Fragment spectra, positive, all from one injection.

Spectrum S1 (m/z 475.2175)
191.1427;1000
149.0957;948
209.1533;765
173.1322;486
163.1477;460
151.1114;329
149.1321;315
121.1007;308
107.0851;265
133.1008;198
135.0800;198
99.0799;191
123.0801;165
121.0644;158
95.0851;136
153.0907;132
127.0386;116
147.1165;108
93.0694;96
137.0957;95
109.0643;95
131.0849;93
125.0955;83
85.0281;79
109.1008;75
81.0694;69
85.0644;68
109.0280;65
Ion C22H35O11+, likely [M+H]+ of C22H34O11; structure open. Retention 560 s.
Annotated peaks: 81.0694 C6H9+; 85.0281 C4H5O2+; 85.0644 C5H9O+; 93.0694 C7H9+; 95.0851 C7H11+; 99.0799 C6H11O+; 107.0851 C8H11+; 109.0280 C6H5O2+; 109.0643 C7H9O+; 109.1008 C8H13+; 121.0644 C8H9O+; 121.1007 C9H13+; 123.0801 C8H11O+; 125.0955 C8H13O+; 127.0386 C6H7O3+; 131.0849 C10H11+; 133.1008 C10H13+; 135.0800 C9H11O+; 137.0957 C9H13O+; 147.1165 C11H15+; 149.0957 C10H13O+; 149.1321 C11H17+; 151.1114 C10H15O+; 153.0907 C9H13O2+; 163.1477 C12H19+; 173.1322 C13H17+; 191.1427 C13H19O+; 209.1533 C13H21O2+

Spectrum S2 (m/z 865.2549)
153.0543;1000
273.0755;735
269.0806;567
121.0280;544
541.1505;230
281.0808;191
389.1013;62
No annotation. Retention 556 s.

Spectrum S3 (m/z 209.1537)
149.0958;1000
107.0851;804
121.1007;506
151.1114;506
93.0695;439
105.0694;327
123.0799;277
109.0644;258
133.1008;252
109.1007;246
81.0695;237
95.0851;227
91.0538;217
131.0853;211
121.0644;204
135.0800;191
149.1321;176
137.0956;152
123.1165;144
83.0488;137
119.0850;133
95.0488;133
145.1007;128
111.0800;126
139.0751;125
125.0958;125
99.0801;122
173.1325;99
Composition C13H21O2+; not identified further. Retention 557 s.
Annotated peaks: 81.0695 C6H9+; 83.0488 C5H7O+; 91.0538 C7H7+; 93.0695 C7H9+; 95.0488 C6H7O+; 95.0851 C7H11+; 99.0801 C6H11O+; 105.0694 C8H9+; 107.0851 C8H11+; 109.0644 C7H9O+; 109.1007 C8H13+; 111.0800 C7H11O+ (C6H10O lost); 119.0850 C9H11+ (C4H10O2 lost); 121.0644 C8H9O+ (C5H12O lost); 121.1007 C9H13+ (C4H8O2 lost); 123.0799 C8H11O+ (C5H10O lost); 123.1165 C9H15+ (C4H6O2 lost); 125.0958 C8H13O+ (C5H8O lost); 131.0853 C10H11+ (C3H10O2 lost); 133.1008 C10H13+ (C3H8O2 lost); 135.0800 C9H11O+ (C4H10O lost); 137.0956 C9H13O+ (C4H8O lost); 139.0751 C8H11O2+ (C5H10 lost); 145.1007 C11H13+ (C2H8O2 lost); 149.0958 C10H13O+ (C3H8O lost); 149.1321 C11H17+ (C2H4O2 lost); 151.1114 C10H15O+ (C3H6O lost); 173.1325 C13H17+ (2 H2O lost)

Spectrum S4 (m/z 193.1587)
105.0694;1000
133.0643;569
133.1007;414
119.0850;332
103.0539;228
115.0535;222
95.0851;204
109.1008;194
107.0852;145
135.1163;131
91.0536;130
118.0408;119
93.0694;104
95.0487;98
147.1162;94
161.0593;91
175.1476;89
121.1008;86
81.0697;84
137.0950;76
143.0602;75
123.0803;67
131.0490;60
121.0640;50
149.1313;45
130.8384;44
Composition C13H21O+; not identified further. Retention 554 s.
Annotated peaks: 81.0697 C6H9+; 91.0536 C7H7+; 93.0694 C7H9+; 95.0487 C6H7O+ (C7H14 lost); 95.0851 C7H11+ (C6H10O lost); 103.0539 C8H7+ (C5H14O lost); 105.0694 C8H9+ (C5H12O lost); 107.0852 C8H11+ (C5H10O lost); 109.1008 C8H13+ (C5H8O lost); 119.0850 C9H11+ (C4H10O lost); 121.0640 C8H9O+ (C5H12 lost); 121.1008 C9H13+ (C4H8O lost); 123.0803 C8H11O+ (C5H10 lost); 133.1007 C10H13+ (C3H8O lost); 135.1163 C10H15+ (C3H6O lost); 137.0950 C9H13O+ (C4H8 lost); 147.1162 C11H15+ (C2H6O lost); 149.1313 C11H17+ (C2H4O lost); 175.1476 C13H19+ (H2O lost)
Structure candidates for C13H20O [M+H]+, most likely first: 0.07 Ionone, CC(=O)C=CC1C(C)=CCCC1(C)C; 0.04 7-methyl-4-propan-2-yl-1,3,3a,4,5,7a-hexahydroinden-2-one, CC1=CCC(C(C)C)C2CC(=O)CC12; 0.04 3-methyl-3a-propan-2-yl-4,6,7,7a-tetrahydro-1H-inden-5-one, CC1=CCC2CCC(=O)CC12C(C)C; 0.03 2,8-dimethyltricyclo[6.2.1.01,5]undecan-7-one, CC1CCC2CC(=O)C3(C)CCC12C3; 0.82 none of these

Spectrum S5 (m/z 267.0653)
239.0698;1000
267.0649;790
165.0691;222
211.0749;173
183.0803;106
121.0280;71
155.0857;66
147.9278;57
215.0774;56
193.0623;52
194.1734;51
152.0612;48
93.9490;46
Composition C16H11O4+; not identified further. Retention 565 s.
Annotated peaks: 121.0280 C7H5O2+; 165.0691 C13H9+; 183.0803 C13H11O+ (C3O3 lost); 211.0749 C14H11O2+ (C2O2 lost); 239.0698 C15H11O3+ (CO lost); 267.0649 precursor

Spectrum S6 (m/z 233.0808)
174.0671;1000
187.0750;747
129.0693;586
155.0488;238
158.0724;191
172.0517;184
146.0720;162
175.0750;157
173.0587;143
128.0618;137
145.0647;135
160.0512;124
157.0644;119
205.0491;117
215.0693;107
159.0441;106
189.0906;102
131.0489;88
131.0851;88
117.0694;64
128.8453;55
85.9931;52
Ion C13H13O4+, likely [M+H]+ of C13H12O4; structure open. Retention 543 s.
Annotated peaks: 117.0694 C9H9+; 128.0618 C10H8+•; 129.0693 C10H9+; 131.0489 C9H7O+; 131.0851 C10H11+; 145.0647 C10H9O+ (C3H4O3 lost); 146.0720 C10H10O+•; 155.0488 C11H7O+ (C2H6O3 lost); 157.0644 C11H9O+ (C2H4O3 lost); 158.0724 C11H10O+•; 159.0441 C10H7O2+ (C3H6O2 lost); 160.0512 C10H8O2+•; 172.0517 C11H8O2+•; 173.0587 C11H9O2+ (C2H4O2 lost); 174.0671 C11H10O2+•; 175.0750 C11H11O2+ (C2H2O2 lost); 187.0750 C12H11O2+ (CH2O2 lost); 189.0906 C12H13O2+ (CO2 lost); 205.0491 C11H9O4+ (C2H4 lost); 215.0693 C13H11O3+ (H2O lost)

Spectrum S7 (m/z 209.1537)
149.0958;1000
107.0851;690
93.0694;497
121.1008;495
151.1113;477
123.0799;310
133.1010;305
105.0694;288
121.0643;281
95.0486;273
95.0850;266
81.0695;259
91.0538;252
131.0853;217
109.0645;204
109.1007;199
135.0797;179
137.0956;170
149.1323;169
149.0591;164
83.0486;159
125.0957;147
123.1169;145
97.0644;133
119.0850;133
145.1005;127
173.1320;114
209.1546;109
Composition C13H21O2+; not identified further. May be an in-source fragment. Retention 564 s.
Annotated peaks: 81.0695 C6H9+; 83.0486 C5H7O+; 91.0538 C7H7+; 93.0694 C7H9+; 95.0486 C6H7O+; 95.0850 C7H11+; 97.0644 C6H9O+; 105.0694 C8H9+; 107.0851 C8H11+; 109.0645 C7H9O+; 109.1007 C8H13+; 119.0850 C9H11+ (C4H10O2 lost); 121.0643 C8H9O+ (C5H12O lost); 121.1008 C9H13+ (C4H8O2 lost); 123.0799 C8H11O+ (C5H10O lost); 123.1169 C9H15+ (C4H6O2 lost); 125.0957 C8H13O+ (C5H8O lost); 131.0853 C10H11+ (C3H10O2 lost); 133.1010 C10H13+ (C3H8O2 lost); 135.0797 C9H11O+ (C4H10O lost); 137.0956 C9H13O+ (C4H8O lost); 145.1005 C11H13+ (C2H8O2 lost); 149.0958 C10H13O+ (C3H8O lost); 149.1323 C11H17+ (C2H4O2 lost); 151.1113 C10H15O+ (C3H6O lost); 173.1320 C13H17+ (2 H2O lost); 209.1546 precursor

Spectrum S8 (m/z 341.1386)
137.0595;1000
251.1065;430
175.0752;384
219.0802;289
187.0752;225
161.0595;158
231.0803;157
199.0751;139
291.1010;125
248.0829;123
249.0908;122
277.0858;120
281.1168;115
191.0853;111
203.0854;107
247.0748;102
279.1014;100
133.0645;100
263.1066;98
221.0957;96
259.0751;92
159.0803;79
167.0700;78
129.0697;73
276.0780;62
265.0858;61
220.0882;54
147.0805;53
Composition C20H21O5+; not identified further. Retention 566 s.
Annotated peaks: 129.0697 C10H9+; 133.0645 C9H9O+; 137.0595 C8H9O2+; 147.0805 C10H11O+; 159.0803 C11H11O+; 161.0595 C10H9O2+; 167.0700 C9H11O3+; 175.0752 C11H11O2+; 187.0752 C12H11O2+; 191.0853 C15H11+; 199.0751 C13H11O2+; 203.0854 C16H11+; 219.0802 C16H11O+; 221.0957 C16H13O+; 231.0803 C17H11O+; 247.0748 C17H11O2+ (C3H10O3 lost); 248.0829 C17H12O2+•; 249.0908 C17H13O2+ (C3H8O3 lost); 251.1065 C17H15O2+ (C3H6O3 lost); 259.0751 C18H11O2+ (C2H10O3 lost); 263.1066 C18H15O2+ (C2H6O3 lost); 265.0858 C17H13O3+ (C3H8O2 lost); 277.0858 C18H13O3+ (C2H8O2 lost); 279.1014 C18H15O3+ (C2H6O2 lost); 281.1168 C18H17O3+ (C2H4O2 lost); 291.1010 C19H15O3+ (CH6O2 lost)
Structure candidates for C20H22O6 [M+H-H2O]+, most likely first: 0.10 Dehydrodiconiferyl alcohol, COc1cc(C2Oc3c(OC)cc(C=CCO)cc3C2CO)ccc1O; 0.03 COc1cc(C2Oc3cc(C=CCO)cc(OC)c3C2CO)ccc1O; 0.87 none of these

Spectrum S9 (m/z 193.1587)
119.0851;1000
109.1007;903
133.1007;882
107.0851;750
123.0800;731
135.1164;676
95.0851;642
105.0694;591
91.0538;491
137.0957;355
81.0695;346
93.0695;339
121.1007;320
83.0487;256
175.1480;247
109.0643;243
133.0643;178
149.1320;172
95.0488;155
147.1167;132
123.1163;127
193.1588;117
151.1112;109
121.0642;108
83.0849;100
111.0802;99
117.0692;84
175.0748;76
Composition C13H21O+; not identified further. Retention 547 s.
Annotated peaks: 81.0695 C6H9+; 83.0487 C5H7O+; 83.0849 C6H11+; 91.0538 C7H7+; 93.0695 C7H9+; 95.0488 C6H7O+ (C7H14 lost); 95.0851 C7H11+ (C6H10O lost); 105.0694 C8H9+ (C5H12O lost); 107.0851 C8H11+ (C5H10O lost); 109.0643 C7H9O+ (C6H12 lost); 109.1007 C8H13+ (C5H8O lost); 111.0802 C7H11O+ (C6H10 lost); 119.0851 C9H11+ (C4H10O lost); 121.0642 C8H9O+ (C5H12 lost); 121.1007 C9H13+ (C4H8O lost); 123.0800 C8H11O+ (C5H10 lost); 123.1163 C9H15+ (C4H6O lost); 133.1007 C10H13+ (C3H8O lost); 135.1164 C10H15+ (C3H6O lost); 137.0957 C9H13O+ (C4H8 lost); 147.1167 C11H15+ (C2H6O lost); 149.1320 C11H17+ (C2H4O lost); 151.1112 C10H15O+ (C3H6 lost); 175.1480 C13H19+ (H2O lost); 193.1588 precursor

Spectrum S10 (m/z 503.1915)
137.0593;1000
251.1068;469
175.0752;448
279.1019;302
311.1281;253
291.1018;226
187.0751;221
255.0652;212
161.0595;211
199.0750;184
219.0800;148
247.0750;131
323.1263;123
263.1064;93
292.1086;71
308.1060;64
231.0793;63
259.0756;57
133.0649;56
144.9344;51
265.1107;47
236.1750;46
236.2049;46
Composition C26H31O10+; not identified further. Retention 541 s.
Annotated peaks: 133.0649 C9H9O+; 137.0593 C8H9O2+; 161.0595 C10H9O2+; 175.0752 C11H11O2+; 187.0751 C12H11O2+; 199.0750 C13H11O2+; 219.0800 C16H11O+; 231.0793 C17H11O+; 247.0750 C17H11O2+; 263.1064 C18H15O2+; 323.1263 C20H19O4+

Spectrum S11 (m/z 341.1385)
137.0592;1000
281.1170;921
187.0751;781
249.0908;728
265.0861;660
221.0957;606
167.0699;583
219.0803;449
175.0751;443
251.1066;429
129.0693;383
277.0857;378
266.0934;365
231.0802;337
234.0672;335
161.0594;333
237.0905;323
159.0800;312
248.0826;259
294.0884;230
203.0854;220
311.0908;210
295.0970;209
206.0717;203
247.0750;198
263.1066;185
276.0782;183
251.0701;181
Composition C20H21O5+; not identified further. Retention 562 s.
Annotated peaks: 129.0693 C10H9+; 137.0592 C8H9O2+; 159.0800 C11H11O+; 161.0594 C10H9O2+; 167.0699 C9H11O3+; 175.0751 C11H11O2+; 187.0751 C12H11O2+; 203.0854 C16H11+; 206.0717 C15H10O+•; 219.0803 C16H11O+; 221.0957 C16H13O+; 231.0802 C17H11O+; 234.0672 C16H10O2+•; 237.0905 C16H13O2+; 247.0750 C17H11O2+ (C3H10O3 lost); 248.0826 C17H12O2+•; 249.0908 C17H13O2+ (C3H8O3 lost); 251.0701 C16H11O3+ (C4H10O2 lost); 251.1066 C17H15O2+ (C3H6O3 lost); 263.1066 C18H15O2+ (C2H6O3 lost); 266.0934 C17H14O3+•; 277.0857 C18H13O3+ (C2H8O2 lost); 281.1170 C18H17O3+ (C2H4O2 lost); 294.0884 C18H14O4+•; 311.0908 C18H15O5+ (C2H6 lost)

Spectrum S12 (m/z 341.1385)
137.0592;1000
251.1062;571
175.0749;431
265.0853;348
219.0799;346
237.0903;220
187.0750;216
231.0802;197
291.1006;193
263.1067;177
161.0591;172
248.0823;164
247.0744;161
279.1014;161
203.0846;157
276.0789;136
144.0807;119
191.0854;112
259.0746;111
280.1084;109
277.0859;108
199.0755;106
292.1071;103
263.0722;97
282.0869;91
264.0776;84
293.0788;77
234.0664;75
Composition C20H21O5+; not identified further. Retention 557 s.
Annotated peaks: 137.0592 C8H9O2+; 161.0591 C10H9O2+; 175.0749 C11H11O2+; 187.0750 C12H11O2+; 191.0854 C15H11+; 199.0755 C13H11O2+; 203.0846 C16H11+; 219.0799 C16H11O+; 231.0802 C17H11O+; 237.0903 C16H13O2+; 247.0744 C17H11O2+ (C3H10O3 lost); 248.0823 C17H12O2+•; 251.1062 C17H15O2+ (C3H6O3 lost); 259.0746 C18H11O2+ (C2H10O3 lost); 265.0853 C17H13O3+ (C3H8O2 lost); 279.1014 C18H15O3+ (C2H6O2 lost); 280.1084 C18H16O3+•; 291.1006 C19H15O3+ (CH6O2 lost); 293.0788 C18H13O4+ (C2H8O lost)

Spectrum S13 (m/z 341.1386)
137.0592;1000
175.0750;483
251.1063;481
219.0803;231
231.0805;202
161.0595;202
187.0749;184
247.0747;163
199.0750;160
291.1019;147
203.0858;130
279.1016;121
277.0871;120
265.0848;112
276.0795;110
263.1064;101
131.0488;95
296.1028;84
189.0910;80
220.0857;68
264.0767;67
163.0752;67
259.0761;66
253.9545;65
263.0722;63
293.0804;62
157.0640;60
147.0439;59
Composition C20H21O5+; not identified further. Retention 541 s.
Annotated peaks: 131.0488 C9H7O+; 137.0592 C8H9O2+; 147.0439 C9H7O2+; 157.0640 C11H9O+; 161.0595 C10H9O2+; 163.0752 C10H11O2+; 175.0750 C11H11O2+; 187.0749 C12H11O2+; 189.0910 C12H13O2+; 199.0750 C13H11O2+; 219.0803 C16H11O+; 231.0805 C17H11O+; 247.0747 C17H11O2+ (C3H10O3 lost); 251.1063 C17H15O2+ (C3H6O3 lost); 263.1064 C18H15O2+ (C2H6O3 lost); 265.0848 C17H13O3+ (C3H8O2 lost); 293.0804 C18H13O4+ (C2H8O lost)
Structure candidates for C20H22O6 [M+H-H2O]+, most likely first: 0.09 Dehydrodiconiferyl alcohol, COc1cc(C2Oc3c(OC)cc(C=CCO)cc3C2CO)ccc1O; 0.03 COc1cc(C2Oc3cc(C=CCO)cc(OC)c3C2CO)ccc1O; 0.88 none of these

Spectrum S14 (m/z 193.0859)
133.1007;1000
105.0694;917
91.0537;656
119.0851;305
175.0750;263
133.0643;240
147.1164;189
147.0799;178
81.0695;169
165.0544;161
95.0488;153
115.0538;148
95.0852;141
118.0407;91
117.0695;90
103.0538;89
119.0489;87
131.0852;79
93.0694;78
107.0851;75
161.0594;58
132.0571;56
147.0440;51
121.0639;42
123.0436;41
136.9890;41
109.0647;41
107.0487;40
Composition C11H13O3+; not identified further. Retention 562 s.
Annotated peaks: 81.0695 C6H9+; 91.0537 C7H7+; 93.0694 C7H9+; 95.0488 C6H7O+ (C5H6O2 lost); 95.0852 C7H11+ (C4H2O3 lost); 103.0538 C8H7+ (C3H6O3 lost); 105.0694 C8H9+ (C3H4O3 lost); 107.0487 C7H7O+ (C4H6O2 lost); 107.0851 C8H11+ (C3H2O3 lost); 109.0647 C7H9O+ (C4H4O2 lost); 115.0538 C9H7+ (C2H6O3 lost); 117.0695 C9H9+ (C2H4O3 lost); 119.0489 C8H7O+ (C3H6O2 lost); 119.0851 C9H11+ (C2H2O3 lost); 121.0639 C8H9O+ (C3H4O2 lost); 123.0436 C7H7O2+ (C4H6O lost); 131.0852 C10H11+ (CH2O3 lost); 133.0643 C9H9O+ (C2H4O2 lost); 147.0440 C9H7O2+ (C2H6O lost); 147.0799 C10H11O+ (CH2O2 lost); 161.0594 C10H9O2+ (CH4O lost); 165.0544 C9H9O3+ (C2H4 lost); 175.0750 C11H11O2+ (H2O lost)

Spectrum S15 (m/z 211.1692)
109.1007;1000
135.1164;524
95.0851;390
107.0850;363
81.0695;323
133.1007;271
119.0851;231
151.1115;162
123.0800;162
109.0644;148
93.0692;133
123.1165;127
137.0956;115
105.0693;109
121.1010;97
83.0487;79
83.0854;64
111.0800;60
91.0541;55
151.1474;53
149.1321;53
Composition C13H23O2+; not identified further. Retention 552 s.
Annotated peaks: 81.0695 C6H9+; 83.0487 C5H7O+; 83.0854 C6H11+; 91.0541 C7H7+; 93.0692 C7H9+; 95.0851 C7H11+; 105.0693 C8H9+; 107.0850 C8H11+; 109.0644 C7H9O+; 109.1007 C8H13+; 111.0800 C7H11O+; 121.1010 C9H13+ (C4H10O2 lost); 123.0800 C8H11O+ (C5H12O lost); 123.1165 C9H15+ (C4H8O2 lost); 133.1007 C10H13+ (C3H10O2 lost); 135.1164 C10H15+ (C3H8O2 lost); 137.0956 C9H13O+ (C4H10O lost); 149.1321 C11H17+ (C2H6O2 lost); 151.1115 C10H15O+ (C3H8O lost); 151.1474 C11H19+ (C2H4O2 lost)

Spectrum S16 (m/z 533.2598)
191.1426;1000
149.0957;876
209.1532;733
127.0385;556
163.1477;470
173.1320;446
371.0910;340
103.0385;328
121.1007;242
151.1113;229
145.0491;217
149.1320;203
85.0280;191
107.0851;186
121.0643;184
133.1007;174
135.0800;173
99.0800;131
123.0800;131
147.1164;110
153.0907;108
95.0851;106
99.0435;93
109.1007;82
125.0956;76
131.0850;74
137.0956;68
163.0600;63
Ion C25H41O12+, likely [M+H]+ of C25H40O12; structure open. Retention 566 s.
Annotated peaks: 85.0280 C4H5O2+; 95.0851 C7H11+; 99.0435 C5H7O2+; 99.0800 C6H11O+; 103.0385 C4H7O3+; 107.0851 C8H11+; 109.1007 C8H13+; 121.0643 C8H9O+; 121.1007 C9H13+; 123.0800 C8H11O+; 125.0956 C8H13O+; 127.0385 C6H7O3+; 131.0850 C10H11+; 133.1007 C10H13+; 135.0800 C9H11O+; 137.0956 C9H13O+; 145.0491 C6H9O4+; 147.1164 C11H15+; 149.0957 C10H13O+; 149.1320 C11H17+; 151.1113 C10H15O+; 153.0907 C9H13O2+; 163.0600 C6H11O5+; 163.1477 C12H19+; 173.1320 C13H17+; 191.1426 C13H19O+; 209.1532 C13H21O2+

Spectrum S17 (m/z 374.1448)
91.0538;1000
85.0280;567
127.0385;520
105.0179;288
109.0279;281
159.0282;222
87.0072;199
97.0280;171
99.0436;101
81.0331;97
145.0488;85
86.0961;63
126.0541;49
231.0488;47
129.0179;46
Composition C16H24NO9+; not identified further. Class: Organooxygen compounds. Retention 550 s.
Annotated peaks: 81.0331 C5H5O+; 85.0280 C4H5O2+; 87.0072 C3H3O3+; 91.0538 C7H7+; 97.0280 C5H5O2+; 99.0436 C5H7O2+; 105.0179 C3H5O4+; 109.0279 C6H5O2+; 127.0385 C6H7O3+; 129.0179 C5H5O4+; 145.0488 C6H9O4+; 159.0282 C6H7O5+; 231.0488 C9H11O7+

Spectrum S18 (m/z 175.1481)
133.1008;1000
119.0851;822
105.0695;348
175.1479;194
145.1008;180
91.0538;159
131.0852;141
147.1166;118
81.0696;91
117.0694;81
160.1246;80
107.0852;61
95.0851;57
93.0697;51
Composition C13H19+; not identified further. Retention 542 s.
Annotated peaks: 81.0696 C6H9+ (C7H10 lost); 91.0538 C7H7+ (C6H12 lost); 93.0697 C7H9+ (C6H10 lost); 95.0851 C7H11+ (C6H8 lost); 105.0695 C8H9+ (C5H10 lost); 107.0852 C8H11+ (C5H8 lost); 117.0694 C9H9+ (C4H10 lost); 119.0851 C9H11+ (C4H8 lost); 131.0852 C10H11+ (C3H8 lost); 133.1008 C10H13+ (C3H6 lost); 145.1008 C11H13+ (C2H6 lost); 147.1166 C11H15+ (C2H4 lost); 175.1479 precursor

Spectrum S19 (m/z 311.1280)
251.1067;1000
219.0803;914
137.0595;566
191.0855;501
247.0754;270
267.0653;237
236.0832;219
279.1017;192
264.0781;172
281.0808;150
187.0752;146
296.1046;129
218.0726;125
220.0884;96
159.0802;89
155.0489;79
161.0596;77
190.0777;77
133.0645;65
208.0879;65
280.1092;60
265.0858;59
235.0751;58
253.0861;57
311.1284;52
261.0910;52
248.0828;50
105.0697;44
Composition C19H19O4+; not identified further. Retention 566 s.
Annotated peaks: 105.0697 C8H9+; 133.0645 C9H9O+; 137.0595 C8H9O2+; 155.0489 C11H7O+; 159.0802 C11H11O+; 161.0596 C10H9O2+; 187.0752 C12H11O2+; 191.0855 C15H11+; 218.0726 C16H10O+•; 219.0803 C16H11O+ (C3H8O3 lost); 235.0751 C16H11O2+ (C3H8O2 lost); 236.0832 C16H12O2+•; 247.0754 C17H11O2+ (C2H8O2 lost); 251.1067 C17H15O2+ (C2H4O2 lost); 261.0910 C18H13O2+ (CH6O2 lost); 264.0781 C17H12O3+•; 265.0858 C17H13O3+ (C2H6O lost); 311.1284 precursor

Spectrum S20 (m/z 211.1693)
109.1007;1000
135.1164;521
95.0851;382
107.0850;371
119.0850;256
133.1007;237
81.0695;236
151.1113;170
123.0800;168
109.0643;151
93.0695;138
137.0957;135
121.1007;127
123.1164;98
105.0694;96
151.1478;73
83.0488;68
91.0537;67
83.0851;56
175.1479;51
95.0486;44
Composition C13H23O2+; not identified further. Retention 542 s.
Annotated peaks: 81.0695 C6H9+; 83.0488 C5H7O+; 83.0851 C6H11+; 91.0537 C7H7+; 93.0695 C7H9+; 95.0486 C6H7O+; 95.0851 C7H11+; 105.0694 C8H9+; 107.0850 C8H11+; 109.0643 C7H9O+; 109.1007 C8H13+; 121.1007 C9H13+ (C4H10O2 lost); 123.0800 C8H11O+ (C5H12O lost); 123.1164 C9H15+ (C4H8O2 lost); 133.1007 C10H13+ (C3H10O2 lost); 135.1164 C10H15+ (C3H8O2 lost); 137.0957 C9H13O+ (C4H10O lost); 151.1113 C10H15O+ (C3H8O lost); 151.1478 C11H19+ (C2H4O2 lost); 175.1479 C13H19+ (2 H2O lost)

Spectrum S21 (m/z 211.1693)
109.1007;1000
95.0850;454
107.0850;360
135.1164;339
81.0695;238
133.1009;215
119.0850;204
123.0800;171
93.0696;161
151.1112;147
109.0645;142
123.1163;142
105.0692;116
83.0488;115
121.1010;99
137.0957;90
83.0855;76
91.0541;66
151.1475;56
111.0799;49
Composition C13H23O2+; not identified further. Retention 569 s.
Annotated peaks: 81.0695 C6H9+; 83.0488 C5H7O+; 83.0855 C6H11+; 91.0541 C7H7+; 93.0696 C7H9+; 95.0850 C7H11+; 105.0692 C8H9+; 107.0850 C8H11+; 109.0645 C7H9O+; 109.1007 C8H13+; 111.0799 C7H11O+; 121.1010 C9H13+ (C4H10O2 lost); 123.0800 C8H11O+ (C5H12O lost); 123.1163 C9H15+ (C4H8O2 lost); 133.1009 C10H13+ (C3H10O2 lost); 135.1164 C10H15+ (C3H8O2 lost); 137.0957 C9H13O+ (C4H10O lost); 151.1112 C10H15O+ (C3H8O lost); 151.1475 C11H19+ (C2H4O2 lost)

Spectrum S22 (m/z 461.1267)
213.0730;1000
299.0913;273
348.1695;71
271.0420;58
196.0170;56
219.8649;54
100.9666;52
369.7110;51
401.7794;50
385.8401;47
Unassigned. Retention 546 s.

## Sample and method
Organism: Sorghum bicolor
Instrument: Orbitrap Fusion
Preparation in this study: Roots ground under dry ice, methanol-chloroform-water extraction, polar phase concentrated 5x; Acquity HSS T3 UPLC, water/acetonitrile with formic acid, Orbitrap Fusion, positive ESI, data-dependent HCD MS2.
Sample: material: root; method: HSS T3 reversed-phase LC, positive ESI, Orbitrap Fusion; strain: accession PI56
Data set: Sorghum Root Metabolomics
